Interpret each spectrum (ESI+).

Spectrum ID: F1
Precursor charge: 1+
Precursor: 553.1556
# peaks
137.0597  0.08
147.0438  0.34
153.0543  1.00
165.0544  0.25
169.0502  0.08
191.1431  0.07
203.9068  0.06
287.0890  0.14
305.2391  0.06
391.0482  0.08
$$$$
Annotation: C25H29O14+; most likely C25H28O14 as [M+H]+. No structure assigned. Class: Flavonoids. Confidence 0.96. tR 586 s.
Peak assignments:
  391.0482 = C14H15O13+
  191.1431 = C13H19O+
  165.0544 = C9H9O3+
  153.0543 = C8H9O3+
  147.0438 = C9H7O2+
  137.0597 = C8H9O2+

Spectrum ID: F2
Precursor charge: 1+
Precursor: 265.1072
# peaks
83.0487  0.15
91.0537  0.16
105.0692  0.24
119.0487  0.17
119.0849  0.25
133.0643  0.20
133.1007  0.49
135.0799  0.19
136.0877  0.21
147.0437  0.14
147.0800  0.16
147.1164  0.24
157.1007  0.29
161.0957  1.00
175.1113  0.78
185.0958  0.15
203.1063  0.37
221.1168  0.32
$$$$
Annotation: Composition C14H17O5+; not identified further. Confidence 0.99. tR 573 s.
Peak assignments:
  221.1168 = C13H17O3+ (loss of CO2)
  203.1063 = C13H15O2+ (loss of CH2O3)
  185.0958 = C13H13O+ (loss of CH4O4)
  175.1113 = C12H15O+ (loss of C2H2O4)
  161.0957 = C11H13O+
  157.1007 = C12H13+
  147.1164 = C11H15+
  147.0800 = C10H11O+
  147.0437 = C9H7O2+
  136.0877 = C9H12O+•
  135.0799 = C9H11O+
  133.1007 = C10H13+
  133.0643 = C9H9O+
  119.0849 = C9H11+
  119.0487 = C8H7O+
  105.0692 = C8H9+
  91.0537 = C7H7+
  83.0487 = C5H7O+

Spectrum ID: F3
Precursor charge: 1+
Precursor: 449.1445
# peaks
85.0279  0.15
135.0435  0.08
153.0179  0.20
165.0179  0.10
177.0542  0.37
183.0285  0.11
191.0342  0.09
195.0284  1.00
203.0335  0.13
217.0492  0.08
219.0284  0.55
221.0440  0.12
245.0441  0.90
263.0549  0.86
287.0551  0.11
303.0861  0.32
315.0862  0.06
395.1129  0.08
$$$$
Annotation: C22H25O10+; most likely C22H24O10 as [M+H]+. No structure assigned. Class: Flavonoids. Confidence 0.99. tR 579 s.
Peak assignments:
  303.0861 = C16H15O6+
  263.0549 = C13H11O6+
  245.0441 = C13H9O5+
  221.0440 = C11H9O5+
  219.0284 = C11H7O5+
  217.0492 = C12H9O4+
  203.0335 = C11H7O4+
  195.0284 = C9H7O5+
  183.0285 = C8H7O5+
  177.0542 = C10H9O3+
  165.0179 = C8H5O4+
  153.0179 = C7H5O4+
  135.0435 = C8H7O2+
  85.0279 = C4H5O2+

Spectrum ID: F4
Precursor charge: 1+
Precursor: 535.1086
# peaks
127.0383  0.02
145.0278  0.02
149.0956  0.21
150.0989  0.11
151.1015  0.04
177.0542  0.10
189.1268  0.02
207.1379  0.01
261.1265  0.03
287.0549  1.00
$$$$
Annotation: Composition C24H23O14+; not identified further. Confidence 1.00. tR 582 s.
Peak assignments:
  287.0549 = C15H11O6+
  177.0542 = C10H9O3+
  149.0956 = C10H13O+

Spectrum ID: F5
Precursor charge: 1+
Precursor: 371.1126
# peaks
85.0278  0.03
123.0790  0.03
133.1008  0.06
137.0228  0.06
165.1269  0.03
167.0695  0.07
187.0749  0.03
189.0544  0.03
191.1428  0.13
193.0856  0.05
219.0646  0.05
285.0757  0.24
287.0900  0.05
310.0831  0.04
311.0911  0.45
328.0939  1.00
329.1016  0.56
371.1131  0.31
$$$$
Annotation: Composition C20H19O7+; not identified further. Confidence 0.98. tR 571 s.
Peak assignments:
  371.1131 = precursor
  329.1016 = C18H17O6+ (loss of C2H2O)
  328.0939 = C18H16O6+•
  311.0911 = C18H15O5+ (loss of C2H4O2)
  287.0900 = C16H15O5+ (loss of C4H4O2)
  285.0757 = C16H13O5+ (loss of C4H6O2)
  219.0646 = C12H11O4+
  193.0856 = C11H13O3+
  167.0695 = C9H11O3+
  137.0228 = C7H5O3+
  133.1008 = C10H13+

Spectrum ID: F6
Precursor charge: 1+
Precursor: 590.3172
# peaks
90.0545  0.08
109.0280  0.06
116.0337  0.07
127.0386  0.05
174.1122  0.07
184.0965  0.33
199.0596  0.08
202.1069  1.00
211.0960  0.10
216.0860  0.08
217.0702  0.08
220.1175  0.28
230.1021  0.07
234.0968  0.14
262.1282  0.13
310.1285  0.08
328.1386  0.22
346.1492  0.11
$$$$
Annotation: The ion is best explained as C28H48NO12+. tR 567 s.
Peak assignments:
  346.1492 = C15H24NO8+
  328.1386 = C15H22NO7+
  262.1282 = C11H20NO6+
  234.0968 = C9H16NO6+
  230.1021 = C10H16NO5+
  220.1175 = C9H18NO5+
  217.0702 = C9H13O6+
  216.0860 = C9H14NO5+
  211.0960 = C11H15O4+
  202.1069 = C9H16NO4+
  199.0596 = C9H11O5+
  184.0965 = C9H14NO3+
  174.1122 = C8H16NO3+
  127.0386 = C6H7O3+
  116.0337 = C4H6NO3+
  109.0280 = C6H5O2+
  90.0545 = C3H8NO2+

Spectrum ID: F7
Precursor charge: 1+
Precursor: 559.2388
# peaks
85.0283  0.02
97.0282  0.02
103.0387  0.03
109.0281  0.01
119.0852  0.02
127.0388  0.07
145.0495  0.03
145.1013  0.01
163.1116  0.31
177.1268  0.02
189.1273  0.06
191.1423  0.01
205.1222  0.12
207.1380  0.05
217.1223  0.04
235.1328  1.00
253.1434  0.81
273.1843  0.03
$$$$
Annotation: Composition C26H39O13+; not identified further. Confidence 0.99. tR 581 s.
Peak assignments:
  253.1434 = C14H21O4+
  235.1328 = C14H19O3+
  217.1223 = C14H17O2+
  207.1380 = C13H19O2+
  205.1222 = C13H17O2+
  189.1273 = C13H17O+
  163.1116 = C11H15O+
  127.0388 = C6H7O3+

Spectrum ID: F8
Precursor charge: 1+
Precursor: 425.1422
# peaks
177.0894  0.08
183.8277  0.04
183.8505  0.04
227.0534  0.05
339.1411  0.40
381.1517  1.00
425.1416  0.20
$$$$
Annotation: C18H26NaO10+; most likely C18H26O10 as [M+Na]+. No structure assigned. Confidence 0.98. tR 586 s.
Peak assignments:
  425.1416 = precursor
  381.1517 = C17H26NaO8+ (loss of CO2)
  339.1411 = C15H24NaO7+ (loss of C3H2O3)
  227.0534 = C10H11O6+
  177.0894 = C11H13O2+

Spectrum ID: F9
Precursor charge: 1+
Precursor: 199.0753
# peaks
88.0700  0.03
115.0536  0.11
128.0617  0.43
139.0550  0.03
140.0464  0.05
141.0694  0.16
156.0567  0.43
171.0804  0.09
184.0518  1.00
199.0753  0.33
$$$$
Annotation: Composition C13H11O2+; not identified further. Confidence 1.00. tR 570 s.
Peak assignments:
  199.0753 = precursor
  184.0518 = C12H8O2+•
  171.0804 = C12H11O+ (loss of CO)
  156.0567 = C11H8O+•
  141.0694 = C11H9+ (loss of C2H2O2)
  128.0617 = C10H8+•
  115.0536 = C9H7+ (loss of C4H4O2)

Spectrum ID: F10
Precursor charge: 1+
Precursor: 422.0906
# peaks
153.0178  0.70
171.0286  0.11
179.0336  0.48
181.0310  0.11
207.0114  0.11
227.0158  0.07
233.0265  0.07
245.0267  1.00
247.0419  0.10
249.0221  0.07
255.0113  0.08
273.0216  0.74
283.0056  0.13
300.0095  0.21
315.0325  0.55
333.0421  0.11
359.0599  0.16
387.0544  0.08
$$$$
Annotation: Unknown. tR 569 s.

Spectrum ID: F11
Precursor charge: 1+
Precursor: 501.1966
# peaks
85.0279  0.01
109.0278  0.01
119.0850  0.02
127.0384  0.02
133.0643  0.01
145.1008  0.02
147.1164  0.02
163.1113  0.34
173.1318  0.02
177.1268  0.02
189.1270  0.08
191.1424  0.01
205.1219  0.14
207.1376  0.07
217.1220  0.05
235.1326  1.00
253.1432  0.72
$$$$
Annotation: Composition C23H33O12+; not identified further. Confidence 0.97. tR 578 s.
Peak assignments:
  253.1432 = C14H21O4+
  235.1326 = C14H19O3+
  217.1220 = C14H17O2+
  207.1376 = C13H19O2+
  205.1219 = C13H17O2+
  189.1270 = C13H17O+
  163.1113 = C11H15O+

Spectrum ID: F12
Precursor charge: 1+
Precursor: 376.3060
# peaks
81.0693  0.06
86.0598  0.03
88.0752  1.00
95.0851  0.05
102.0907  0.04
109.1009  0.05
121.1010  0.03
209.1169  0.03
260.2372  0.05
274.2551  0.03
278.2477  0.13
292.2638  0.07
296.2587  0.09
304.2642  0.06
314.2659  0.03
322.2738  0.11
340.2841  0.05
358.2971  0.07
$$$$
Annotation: C20H42NO5+; most likely C20H41NO5 as [M+H]+. No structure assigned. Confidence 0.95. tR 587 s.
Peak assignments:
  340.2841 = C20H38NO3+ (loss of 2 H2O)
  322.2738 = C20H36NO2+ (loss of 3 H2O)
  278.2477 = C18H32NO+ (loss of C2H10O4)
  260.2372 = C18H30N+
  109.1009 = C8H13+
  95.0851 = C7H11+
  88.0752 = C4H10NO+
  81.0693 = C6H9+

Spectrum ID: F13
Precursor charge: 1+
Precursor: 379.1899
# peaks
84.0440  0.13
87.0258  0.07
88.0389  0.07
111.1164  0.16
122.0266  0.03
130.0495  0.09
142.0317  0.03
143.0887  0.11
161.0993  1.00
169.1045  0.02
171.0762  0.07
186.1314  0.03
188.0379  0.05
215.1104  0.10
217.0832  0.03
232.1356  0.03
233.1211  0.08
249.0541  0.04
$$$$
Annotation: C16H31N2O6S+; most likely C16H30N2O6S as [M+H]+. No structure assigned. Class: Carboxylic acids and derivatives. Confidence 0.97. tR 586 s.
Peak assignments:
  171.0762 = C7H11N2O3+
  161.0993 = C8H17OS+
  143.0887 = C8H15S+
  130.0495 = C5H8NO3+
  111.1164 = C8H15+
  88.0389 = C3H6NO2+
  87.0258 = C4H7S+
  84.0440 = C4H6NO+

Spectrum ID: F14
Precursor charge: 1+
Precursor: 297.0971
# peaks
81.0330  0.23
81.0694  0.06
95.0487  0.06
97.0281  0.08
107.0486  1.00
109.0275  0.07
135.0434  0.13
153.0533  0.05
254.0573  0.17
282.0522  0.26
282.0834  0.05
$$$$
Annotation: Composition C14H17O7+; not identified further. Confidence 1.00. tR 574 s.
Peak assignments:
  153.0533 = C8H9O3+
  135.0434 = C8H7O2+
  109.0275 = C6H5O2+
  107.0486 = C7H7O+
  97.0281 = C5H5O2+
  95.0487 = C6H7O+
  81.0694 = C6H9+
  81.0330 = C5H5O+

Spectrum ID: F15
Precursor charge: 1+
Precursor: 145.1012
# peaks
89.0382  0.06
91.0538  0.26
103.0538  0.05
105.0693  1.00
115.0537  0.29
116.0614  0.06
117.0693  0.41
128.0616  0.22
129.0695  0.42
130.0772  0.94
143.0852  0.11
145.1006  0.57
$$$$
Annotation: Composition C11H13+; not identified further. Confidence 1.00. tR 576 s.
Peak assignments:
  145.1006 = precursor
  130.0772 = C10H10+•
  129.0695 = C10H9+ (loss of CH4)
  117.0693 = C9H9+ (loss of C2H4)
  115.0537 = C9H7+ (loss of C2H6)
  105.0693 = C8H9+ (loss of C3H4)
  103.0538 = C8H7+ (loss of C3H6)
  91.0538 = C7H7+ (loss of C4H6)
  89.0382 = C7H5+ (loss of C4H8)

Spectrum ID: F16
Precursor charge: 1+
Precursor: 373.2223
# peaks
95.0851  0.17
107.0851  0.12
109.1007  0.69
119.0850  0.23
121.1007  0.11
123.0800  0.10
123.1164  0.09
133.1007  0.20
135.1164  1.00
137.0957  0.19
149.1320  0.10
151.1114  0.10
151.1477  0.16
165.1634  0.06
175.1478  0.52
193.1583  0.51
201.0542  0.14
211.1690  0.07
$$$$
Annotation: C19H33O7+; most likely C19H32O7 as [M+H]+. No structure assigned. Class: Fatty Acyls. Confidence 0.83. tR 583 s.
Peak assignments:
  211.1690 = C13H23O2+
  201.0542 = C12H9O3+
  193.1583 = C13H21O+
  175.1478 = C13H19+
  165.1634 = C12H21+
  151.1477 = C11H19+
  151.1114 = C10H15O+
  149.1320 = C11H17+
  137.0957 = C9H13O+
  135.1164 = C10H15+
  133.1007 = C10H13+
  123.1164 = C9H15+
  123.0800 = C8H11O+
  121.1007 = C9H13+
  119.0850 = C9H11+
  109.1007 = C8H13+
  107.0851 = C8H11+
  95.0851 = C7H11+

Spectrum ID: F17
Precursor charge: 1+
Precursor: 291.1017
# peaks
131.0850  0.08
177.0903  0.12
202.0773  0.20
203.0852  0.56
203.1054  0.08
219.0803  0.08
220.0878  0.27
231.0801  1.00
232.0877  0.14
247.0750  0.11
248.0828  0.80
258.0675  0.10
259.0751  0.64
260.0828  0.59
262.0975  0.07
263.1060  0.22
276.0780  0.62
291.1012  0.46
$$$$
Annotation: Composition C19H15O3+; not identified further. Confidence 1.00. tR 570 s.
Peak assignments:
  291.1012 = precursor
  276.0780 = C18H12O3+•
  263.1060 = C18H15O2+ (loss of CO)
  260.0828 = C18H12O2+•
  259.0751 = C18H11O2+ (loss of CH4O)
  258.0675 = C18H10O2+•
  248.0828 = C17H12O2+•
  247.0750 = C17H11O2+ (loss of C2H4O)
  232.0877 = C17H12O+•
  231.0801 = C17H11O+ (loss of C2H4O2)
  220.0878 = C16H12O+•
  219.0803 = C16H11O+ (loss of C3H4O2)
  203.0852 = C16H11+ (loss of C3H4O3)
  202.0773 = C16H10+•

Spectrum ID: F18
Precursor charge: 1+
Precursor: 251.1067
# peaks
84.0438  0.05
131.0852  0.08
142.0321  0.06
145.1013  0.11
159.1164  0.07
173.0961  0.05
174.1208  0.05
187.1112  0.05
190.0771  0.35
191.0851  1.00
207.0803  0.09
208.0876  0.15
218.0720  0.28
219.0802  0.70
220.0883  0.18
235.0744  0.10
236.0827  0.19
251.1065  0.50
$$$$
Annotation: Composition C17H15O2+; not identified further. Confidence 1.00. tR 570 s.
Peak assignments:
  251.1065 = precursor
  236.0827 = C16H12O2+•
  235.0744 = C16H11O2+ (loss of CH4)
  220.0883 = C16H12O+•
  219.0802 = C16H11O+ (loss of CH4O)
  218.0720 = C16H10O+•
  208.0876 = C15H12O+•
  207.0803 = C15H11O+ (loss of C2H4O)
  191.0851 = C15H11+ (loss of C2H4O2)
  190.0771 = C15H10+•
  131.0852 = C10H11+

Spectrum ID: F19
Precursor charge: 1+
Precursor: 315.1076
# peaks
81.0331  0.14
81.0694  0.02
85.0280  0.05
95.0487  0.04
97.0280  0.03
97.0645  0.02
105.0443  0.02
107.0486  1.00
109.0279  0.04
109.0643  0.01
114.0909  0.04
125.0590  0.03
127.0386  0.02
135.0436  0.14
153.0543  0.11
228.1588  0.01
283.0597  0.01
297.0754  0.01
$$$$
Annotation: C14H19O8+; most likely C14H18O8 as [M+H]+. No structure assigned. Confidence 0.72. tR 573 s.
Peak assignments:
  153.0543 = C8H9O3+
  135.0436 = C8H7O2+
  109.0279 = C6H5O2+
  107.0486 = C7H7O+
  95.0487 = C6H7O+
  85.0280 = C4H5O2+
  81.0331 = C5H5O+

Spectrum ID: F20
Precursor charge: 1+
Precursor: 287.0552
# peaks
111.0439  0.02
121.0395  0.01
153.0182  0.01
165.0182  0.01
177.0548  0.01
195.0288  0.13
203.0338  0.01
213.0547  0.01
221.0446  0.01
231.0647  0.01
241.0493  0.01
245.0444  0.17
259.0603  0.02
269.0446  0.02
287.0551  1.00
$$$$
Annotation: Composition C15H11O6+; not identified further. Class: Coumarins and derivatives. Confidence 1.00. tR 585 s.
Peak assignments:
  287.0551 = precursor
  245.0444 = C13H9O5+ (loss of C2H2O)
  231.0647 = C13H11O4+ (loss of C2O2)
  195.0288 = C9H7O5+ (loss of C6H4O)
  165.0182 = C8H5O4+
  153.0182 = C7H5O4+

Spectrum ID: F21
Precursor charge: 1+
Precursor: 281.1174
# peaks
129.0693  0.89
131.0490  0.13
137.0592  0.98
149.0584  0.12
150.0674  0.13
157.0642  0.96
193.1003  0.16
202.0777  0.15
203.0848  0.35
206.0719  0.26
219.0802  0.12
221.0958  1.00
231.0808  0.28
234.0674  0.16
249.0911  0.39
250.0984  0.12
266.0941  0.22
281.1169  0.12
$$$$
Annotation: Composition C18H17O3+; not identified further. Confidence 1.00. tR 578 s.
Peak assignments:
  281.1169 = precursor
  250.0984 = C17H14O2+•
  249.0911 = C17H13O2+ (loss of CH4O)
  234.0674 = C16H10O2+•
  221.0958 = C16H13O+ (loss of C2H4O2)
  219.0802 = C16H11O+ (loss of C2H6O2)
  206.0719 = C15H10O+•
  203.0848 = C16H11+ (loss of C2H6O3)
  202.0777 = C16H10+•
  193.1003 = C15H13+ (loss of C3H4O3)
  157.0642 = C11H9O+
  150.0674 = C9H10O2+•
  149.0584 = C9H9O2+
  137.0592 = C8H9O2+
  131.0490 = C9H7O+
  129.0693 = C10H9+

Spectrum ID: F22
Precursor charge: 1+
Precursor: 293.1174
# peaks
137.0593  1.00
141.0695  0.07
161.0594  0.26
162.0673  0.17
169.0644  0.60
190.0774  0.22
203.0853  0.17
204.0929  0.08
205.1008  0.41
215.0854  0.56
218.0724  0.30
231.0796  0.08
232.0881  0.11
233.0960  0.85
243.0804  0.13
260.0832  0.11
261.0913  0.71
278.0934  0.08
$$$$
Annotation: Composition C19H17O3+; not identified further. Confidence 1.00. tR 578 s.
Peak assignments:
  260.0832 = C18H12O2+•
  243.0804 = C18H11O+ (loss of CH6O2)
  233.0960 = C17H13O+ (loss of C2H4O2)
  232.0881 = C17H12O+•
  231.0796 = C17H11O+ (loss of C2H6O2)
  218.0724 = C16H10O+•
  215.0854 = C17H11+ (loss of C2H6O3)
  205.1008 = C16H13+ (loss of C3H4O3)
  203.0853 = C16H11+ (loss of C3H6O3)
  190.0774 = C15H10+•
  169.0644 = C12H9O+
  162.0673 = C10H10O2+•
  161.0594 = C10H9O2+
  141.0695 = C11H9+
  137.0593 = C8H9O2+

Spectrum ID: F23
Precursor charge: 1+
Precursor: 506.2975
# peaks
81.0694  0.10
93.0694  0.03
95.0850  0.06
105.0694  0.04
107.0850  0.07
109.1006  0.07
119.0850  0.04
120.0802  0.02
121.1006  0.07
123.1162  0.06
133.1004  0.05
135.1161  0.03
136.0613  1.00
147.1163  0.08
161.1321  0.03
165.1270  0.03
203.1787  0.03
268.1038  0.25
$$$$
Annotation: Composition C25H40N5O6+; not identified further. Confidence 0.98. tR 579 s.
Peak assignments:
  268.1038 = C10H14N5O4+
  147.1163 = C11H15+
  136.0613 = C5H6N5+
  133.1004 = C10H13+
  123.1162 = C9H15+
  121.1006 = C9H13+
  119.0850 = C9H11+
  109.1006 = C8H13+
  107.0850 = C8H11+
  105.0694 = C8H9+
  95.0850 = C7H11+
  81.0694 = C6H9+

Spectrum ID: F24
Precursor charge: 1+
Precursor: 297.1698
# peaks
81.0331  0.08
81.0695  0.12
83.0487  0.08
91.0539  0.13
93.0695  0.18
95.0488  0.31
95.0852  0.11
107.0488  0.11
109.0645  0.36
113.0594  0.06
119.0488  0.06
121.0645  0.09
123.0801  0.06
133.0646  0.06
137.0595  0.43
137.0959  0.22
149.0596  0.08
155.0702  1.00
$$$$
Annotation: Composition C16H25O5+; not identified further. Confidence 0.99. tR 568 s.
Peak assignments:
  155.0702 = C8H11O3+
  149.0596 = C9H9O2+
  137.0959 = C9H13O+
  137.0595 = C8H9O2+
  133.0646 = C9H9O+
  123.0801 = C8H11O+
  121.0645 = C8H9O+
  119.0488 = C8H7O+
  113.0594 = C6H9O2+
  109.0645 = C7H9O+
  107.0488 = C7H7O+
  95.0852 = C7H11+
  95.0488 = C6H7O+
  93.0695 = C7H9+
  91.0539 = C7H7+
  83.0487 = C5H7O+
  81.0695 = C6H9+
  81.0331 = C5H5O+

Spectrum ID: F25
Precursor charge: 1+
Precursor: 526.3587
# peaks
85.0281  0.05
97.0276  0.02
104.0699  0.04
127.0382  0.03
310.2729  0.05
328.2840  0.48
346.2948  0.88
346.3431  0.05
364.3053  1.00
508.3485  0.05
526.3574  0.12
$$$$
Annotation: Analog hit: 2-[[3,21-dihydroxy-20-[3,4,5-trihydroxy-6-(hydroxymethyl)oxan-2-yl]oxydocosan-2-yl]amino]acetic acid | CC(O)C(CCCCCCCCCCCCCCCCC(O)C(C)NCC(=O)O)OC1OC(CO)C(O)C(O)C1O | [M+H]+ | delta -68.0626 | -C5H8. Formula C25H51NO10, [M+H]+. The formula is firmer than the structure. tR 574 s.
Peak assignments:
  526.3574 = precursor
  364.3053 = C19H42NO5+
  346.2948 = C19H40NO4+
  328.2840 = C19H38NO3+
  127.0382 = C6H7O3+
  97.0276 = C5H5O2+
  85.0281 = C4H5O2+

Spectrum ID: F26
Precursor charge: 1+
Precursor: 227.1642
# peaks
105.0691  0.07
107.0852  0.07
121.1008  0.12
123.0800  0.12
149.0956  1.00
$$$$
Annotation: Composition C13H23O3+; not identified further. Confidence 0.99. tR 582 s.
Peak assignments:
  149.0956 = C10H13O+ (loss of C3H10O2)
  123.0800 = C8H11O+
  121.1008 = C9H13+
  107.0852 = C8H11+
  105.0691 = C8H9+

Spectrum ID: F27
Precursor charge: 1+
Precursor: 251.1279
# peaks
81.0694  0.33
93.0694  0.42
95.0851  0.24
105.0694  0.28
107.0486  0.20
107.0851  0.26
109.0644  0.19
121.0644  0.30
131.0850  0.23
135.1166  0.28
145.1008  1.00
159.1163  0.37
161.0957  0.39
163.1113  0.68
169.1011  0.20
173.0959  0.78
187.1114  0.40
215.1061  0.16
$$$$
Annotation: Composition C14H19O4+; not identified further. Confidence 1.00. tR 567 s.
Peak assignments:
  215.1061 = C14H15O2+ (loss of 2 H2O)
  187.1114 = C13H15O+ (loss of CH2O2 + H2O)
  173.0959 = C12H13O+ (loss of C2H6O3)
  169.1011 = C13H13+ (loss of CH6O4)
  163.1113 = C11H15O+ (loss of C3H4O3)
  161.0957 = C11H13O+ (loss of C3H6O3)
  159.1163 = C12H15+ (loss of C2H4O4)
  145.1008 = C11H13+
  135.1166 = C10H15+
  131.0850 = C10H11+
  121.0644 = C8H9O+
  109.0644 = C7H9O+
  107.0851 = C8H11+
  107.0486 = C7H7O+
  105.0694 = C8H9+
  95.0851 = C7H11+
  93.0694 = C7H9+
  81.0694 = C6H9+

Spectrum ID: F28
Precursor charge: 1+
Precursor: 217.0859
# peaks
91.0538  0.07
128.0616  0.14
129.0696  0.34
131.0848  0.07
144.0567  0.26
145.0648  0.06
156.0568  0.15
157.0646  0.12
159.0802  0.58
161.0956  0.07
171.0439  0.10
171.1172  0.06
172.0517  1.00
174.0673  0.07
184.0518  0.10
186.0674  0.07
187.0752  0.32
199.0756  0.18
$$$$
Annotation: Level 3: related to the [M+H-H2O]+ ion of 1-[3-hydroxy-2-(2-hydroxypropan-2-yl)-2,3-dihydro-1-benzofuran-5-yl]ethanone, CC(=O)c1ccc2c(c1)C(O)C(C(C)(C)O)O2, with -H2 (-2.0157 Da). That gives C13H13O3+. The formula is firmer than the structure. tR 569 s.
Peak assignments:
  199.0756 = C13H11O2+ (loss of H2O)
  187.0752 = C12H11O2+ (loss of CH2O)
  172.0517 = C11H8O2+•
  159.0802 = C11H11O+ (loss of C2H2O2)
  157.0646 = C11H9O+ (loss of C2H4O2)
  156.0568 = C11H8O+•
  144.0567 = C10H8O+•
  131.0848 = C10H11+ (loss of C3H2O3)
  129.0696 = C10H9+ (loss of C3H4O3)
  91.0538 = C7H7+

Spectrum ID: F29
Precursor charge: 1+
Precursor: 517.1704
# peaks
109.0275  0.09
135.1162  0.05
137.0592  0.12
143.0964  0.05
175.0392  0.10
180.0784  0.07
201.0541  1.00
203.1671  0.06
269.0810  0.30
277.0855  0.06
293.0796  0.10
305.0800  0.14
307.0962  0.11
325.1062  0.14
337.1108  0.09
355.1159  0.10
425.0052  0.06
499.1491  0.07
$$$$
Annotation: Composition C26H29O11+; not identified further. Confidence 0.96. tR 584 s.
Peak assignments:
  355.1159 = C20H19O6+
  337.1108 = C13H21O10+
  325.1062 = C19H17O5+
  307.0962 = C19H15O4+
  305.0800 = C19H13O4+
  293.0796 = C18H13O4+
  277.0855 = C18H13O3+
  201.0541 = C12H9O3+
  175.0392 = C10H7O3+
  137.0592 = C8H9O2+
  135.1162 = C10H15+
  109.0275 = C6H5O2+

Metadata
Organism: Sorghum bicolor
MS platform: Orbitrap Fusion
Preparation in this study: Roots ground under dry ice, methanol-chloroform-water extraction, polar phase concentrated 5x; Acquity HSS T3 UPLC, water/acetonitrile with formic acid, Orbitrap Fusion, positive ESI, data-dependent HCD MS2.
Run details: strain: accession PI29; method: HSS T3 reversed-phase LC, positive ESI, Orbitrap Fusion; material: root
Dataset: Sorghum Root Metabolomics
